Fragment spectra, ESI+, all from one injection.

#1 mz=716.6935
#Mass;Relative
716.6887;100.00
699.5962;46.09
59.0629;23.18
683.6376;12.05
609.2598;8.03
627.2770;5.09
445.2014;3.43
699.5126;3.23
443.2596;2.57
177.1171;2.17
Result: No confident match or formula. Elutes at 9.3 min.

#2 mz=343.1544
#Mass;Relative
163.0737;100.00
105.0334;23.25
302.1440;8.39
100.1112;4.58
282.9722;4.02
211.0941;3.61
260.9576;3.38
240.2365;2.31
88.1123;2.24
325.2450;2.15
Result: The ion is C20H23O5+. Another ion of the same compound would help confirm this. Elutes at 1.0 min.
Peak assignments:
- m/z 163.0737 C10H11O2+
- m/z 105.0334 C7H5O+

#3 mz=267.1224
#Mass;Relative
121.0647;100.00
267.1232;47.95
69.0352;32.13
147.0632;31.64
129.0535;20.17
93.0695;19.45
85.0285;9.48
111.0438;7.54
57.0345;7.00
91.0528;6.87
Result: The ion is C14H19O5+. Elutes at 0.6 min.
Chance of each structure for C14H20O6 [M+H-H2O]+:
- Cc1ccc(C2OC(CO)C(O)C(C(O)CO)O2)cc1, p=6%
- Cc1ccc(C2OCC(O)C(C(O)C(O)CO)O2)cc1, p=6%
- other, p=88%
Peak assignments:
- m/z 267.1232 C14H19O5+ precursor
- m/z 129.0535 C6H9O3+
- m/z 121.0647 C8H9O+
- m/z 111.0438 C6H7O2+
- m/z 93.0695 C7H9+
- m/z 91.0528 C7H7+
- m/z 85.0285 C4H5O2+
- m/z 57.0345 C3H5O+

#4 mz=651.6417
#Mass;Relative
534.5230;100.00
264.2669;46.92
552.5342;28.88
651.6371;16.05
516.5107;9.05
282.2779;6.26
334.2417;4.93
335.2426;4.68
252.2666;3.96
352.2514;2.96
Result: Lipid Cer 41:2;O2 (C41H79NO3, [M+NH4]+); chains and positions are not fixed. Elutes at 7.2 min.
Peak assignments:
- m/z 651.6371 C41H83N2O3+ precursor
- m/z 552.5342 C35H70NO3+ loss of C6H13N
- m/z 534.5230 C35H68NO2+
- m/z 282.2779 C18H36NO+
- m/z 264.2669 C18H34N+

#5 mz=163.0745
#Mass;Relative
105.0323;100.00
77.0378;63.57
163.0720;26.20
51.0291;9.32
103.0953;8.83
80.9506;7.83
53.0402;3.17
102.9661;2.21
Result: The ion is C10H11O2+. Elutes at 1.0 min.
Chance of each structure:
- Allyl benzoate, C=CCOC(=O)c1ccccc1 as [M+H]+, p=32%
- Benzoylacetone, CC(=O)CC(=O)c1ccccc1 as [M+H]+, p=7%
- cyclopropyl benzoate, O=C(OC1CC1)c1ccccc1 as [M+H]+, p=4%
- 3-hydroxypropyl benzoate, O=C(OCCCO)c1ccccc1 as [M+H-H2O]+, p=3%
- 2-hydroxypropyl benzoate, CC(O)COC(=O)c1ccccc1 as [M+H-H2O]+, p=3%
- other, p=51%
Peak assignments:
- m/z 105.0323 C7H5O+ loss of C3H6O
- m/z 77.0378 C6H5+ loss of C4H6O2

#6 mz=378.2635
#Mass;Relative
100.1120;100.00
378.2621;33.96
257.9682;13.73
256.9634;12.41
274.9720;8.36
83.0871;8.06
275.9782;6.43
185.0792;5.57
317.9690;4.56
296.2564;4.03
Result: C22H36NO4+; most likely C22H35NO4 as [M+H]+. No structure assigned. Elutes at 1.1 min.
Peak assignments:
- m/z 378.2621 C22H36NO4+ precursor
- m/z 296.2564 C18H34NO2+ loss of C4H2O2
- m/z 185.0792 C9H13O4+
- m/z 100.1120 C6H14N+

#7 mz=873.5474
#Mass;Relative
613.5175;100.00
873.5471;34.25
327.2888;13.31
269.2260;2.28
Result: Lipid PI 37:4 (C46H81O13P, [M+H]+); chains and positions are not fixed. Elutes at 5.6 min.
Peak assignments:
- m/z 873.5471 C46H82O13P+ precursor
- m/z 613.5175 C40H69O4+
- m/z 327.2888 C20H39O3+

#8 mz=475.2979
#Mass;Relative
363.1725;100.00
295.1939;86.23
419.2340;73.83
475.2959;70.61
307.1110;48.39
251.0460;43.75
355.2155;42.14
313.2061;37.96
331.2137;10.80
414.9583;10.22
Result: C28H44O4P+; most likely C28H43O4P as [M+H]+. No structure assigned. Elutes at 2.2 min.
Chance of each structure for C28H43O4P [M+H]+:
- bis(2,4-ditert-butylphenyl) hydrogen phosphate, CC(C)(C)c1ccc(OP(=O)(O)Oc2ccc(C(C)(C)C)cc2C(C)(C)C)c(C(C)(C)C)c1, p=21%
- bis(2,6-ditert-butylphenyl) hydrogen phosphate, CC(C)(C)c1cccc(C(C)(C)C)c1OP(=O)(O)Oc1c(C(C)(C)C)cccc1C(C)(C)C, p=9%
- CC(C)(C)CC(C)(C)c1ccc(OP(=O)(O)Oc2ccc(C(C)(C)CC(C)(C)C)cc2)cc1, p=5%
- other, p=65%
Peak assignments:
- m/z 475.2959 C28H44O4P+ precursor
- m/z 419.2340 C24H36O4P+ loss of C4H8
- m/z 363.1725 C20H28O4P+
- m/z 251.0460 C12H12O4P+

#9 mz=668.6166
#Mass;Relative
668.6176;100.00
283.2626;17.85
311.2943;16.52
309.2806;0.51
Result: The ion is C41H82NO5+. Elutes at 7.5 min.
Peak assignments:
- m/z 668.6176 C41H82NO5+ precursor
- m/z 311.2943 C20H39O2+
- m/z 283.2626 C18H35O2+

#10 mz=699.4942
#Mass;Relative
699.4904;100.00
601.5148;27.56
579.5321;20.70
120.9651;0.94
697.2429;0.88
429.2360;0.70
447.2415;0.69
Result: C37H73NaO8P+; most likely C37H73O8P as [M+Na]+. No structure assigned. Likely class: Glycerophospholipids. Elutes at 8.2 min.
Peak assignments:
- m/z 699.4904 C37H73NaO8P+ precursor
- m/z 601.5148 C37H70NaO4+ loss of H3PO4
- m/z 579.5321 C35H72NaO4+

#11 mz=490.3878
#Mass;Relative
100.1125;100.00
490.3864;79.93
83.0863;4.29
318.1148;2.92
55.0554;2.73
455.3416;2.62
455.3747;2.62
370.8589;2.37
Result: The ion is C30H52NO4+. Likely class: Steroids and steroid derivatives. Elutes at 3.4 min.
Peak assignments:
- m/z 490.3864 C30H52NO4+ precursor
- m/z 100.1125 C6H14N+
- m/z 83.0863 C6H11+

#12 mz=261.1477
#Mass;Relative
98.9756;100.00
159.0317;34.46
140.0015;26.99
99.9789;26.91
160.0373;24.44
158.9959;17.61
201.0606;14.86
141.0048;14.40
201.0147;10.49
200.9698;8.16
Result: Unknown. Elutes at 8.3 min.

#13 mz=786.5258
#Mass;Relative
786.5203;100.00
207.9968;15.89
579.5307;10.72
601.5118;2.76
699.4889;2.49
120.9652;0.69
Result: C40H78NNaO10P+; most likely C40H78NO10P as [M+Na]+. No structure assigned. Likely class: Glycerophospholipids. Elutes at 6.3 min.
Peak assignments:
- m/z 786.5203 C40H78NNaO10P+ precursor
- m/z 207.9968 C3H8NNaO6P+

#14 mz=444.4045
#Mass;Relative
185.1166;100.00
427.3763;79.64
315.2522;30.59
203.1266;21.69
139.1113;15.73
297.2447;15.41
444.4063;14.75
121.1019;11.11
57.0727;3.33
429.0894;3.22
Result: The ion is C26H54NO4+. Elutes at 5.5 min.
Peak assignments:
- m/z 444.4063 C26H54NO4+ precursor
- m/z 427.3763 C26H51O4+ loss of NH3
- m/z 315.2522 C18H35O4+
- m/z 203.1266 C10H19O4+
- m/z 185.1166 C10H17O3+
- m/z 139.1113 C9H15O+
- m/z 121.1019 C9H13+

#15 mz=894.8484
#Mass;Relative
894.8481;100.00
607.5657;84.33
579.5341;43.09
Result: C56H112NO6+; most likely C56H108O6 as [M+NH4]+. No structure assigned. Elutes at 11.1 min.
Peak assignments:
- m/z 894.8481 C56H112NO6+ precursor
- m/z 607.5657 C39H75O4+
- m/z 579.5341 C37H71O4+

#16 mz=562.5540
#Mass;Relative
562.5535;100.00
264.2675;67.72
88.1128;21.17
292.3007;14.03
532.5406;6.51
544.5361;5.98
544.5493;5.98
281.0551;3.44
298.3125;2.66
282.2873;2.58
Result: Level 3: Cer 18:1;O2/19:0 | C37H73NO3 | [M+H-H2O]+. Elutes at 7.8 min.
Peak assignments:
- m/z 562.5535 C37H72NO2+ precursor
- m/z 532.5406 C36H70NO+ loss of CH2O
- m/z 292.3007 C20H38N+
- m/z 264.2675 C18H34N+
- m/z 88.1128 C5H14N+

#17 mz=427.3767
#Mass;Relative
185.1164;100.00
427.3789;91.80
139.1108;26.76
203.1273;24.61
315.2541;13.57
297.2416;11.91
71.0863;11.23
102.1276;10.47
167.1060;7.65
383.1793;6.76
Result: C26H51O4+; most likely C26H50O4 as [M+H]+. No structure assigned. Elutes at 8.3 min.
Chance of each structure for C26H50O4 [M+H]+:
- Dioctyl sebacate, CCCCCCCCOC(=O)CCCCCCCCC(=O)OCCCCCCCC, p=30%
- bis (2ethylhexyl) sebacate, CCCCC(CC)COC(=O)CCCCCCCCC(=O)OCC(CC)CCCC, p=14%
- bis(6-methylheptyl) decanedioate, CC(C)CCCCCOC(=O)CCCCCCCCC(=O)OCCCCCC(C)C, p=4%
- other, p=52%
Peak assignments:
- m/z 427.3789 C26H51O4+ precursor
- m/z 315.2541 C18H35O4+
- m/z 297.2416 C18H33O3+
- m/z 203.1273 C10H19O4+
- m/z 185.1164 C10H17O3+
- m/z 167.1060 C10H15O2+
- m/z 139.1108 C9H15O+
- m/z 71.0863 C5H11+

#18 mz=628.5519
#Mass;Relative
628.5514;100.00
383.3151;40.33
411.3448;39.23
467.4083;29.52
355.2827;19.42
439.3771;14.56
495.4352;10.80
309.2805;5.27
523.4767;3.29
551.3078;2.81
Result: triacylglycerol; TG 34:0; C37H70O6; [M+NH4]+. Sum composition; the individual chains are not resolved. Elutes at 8.3 min.
Peak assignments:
- m/z 628.5514 C37H74NO6+ precursor
- m/z 467.4083 C29H55O4+
- m/z 439.3771 C27H51O4+
- m/z 411.3448 C25H47O4+
- m/z 383.3151 C23H43O4+
- m/z 355.2827 C21H39O4+

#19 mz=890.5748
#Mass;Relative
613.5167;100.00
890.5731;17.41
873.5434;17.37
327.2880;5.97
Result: C46H85NO13P+; most likely C46H81O13P as [M+NH4]+. No structure assigned. Elutes at 5.5 min.
Peak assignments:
- m/z 890.5731 C46H85NO13P+ precursor
- m/z 873.5434 C46H82O13P+ loss of NH3
- m/z 613.5167 C40H69O4+
- m/z 327.2880 C20H39O3+

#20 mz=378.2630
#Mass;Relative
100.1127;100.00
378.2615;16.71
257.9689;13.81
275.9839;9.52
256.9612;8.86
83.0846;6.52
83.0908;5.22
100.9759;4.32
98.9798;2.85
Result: C22H36NO4+; most likely C22H35NO4 as [M+H]+. No structure assigned. Elutes at 7.6 min.
Peak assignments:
- m/z 378.2615 C22H36NO4+ precursor
- m/z 100.1127 C6H14N+
- m/z 83.0846 C6H11+

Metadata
Preparation in this study: Serum lipid extraction.
Method: LC-QTOF positive mode
Run type: standard
Material: lipid standards
Project: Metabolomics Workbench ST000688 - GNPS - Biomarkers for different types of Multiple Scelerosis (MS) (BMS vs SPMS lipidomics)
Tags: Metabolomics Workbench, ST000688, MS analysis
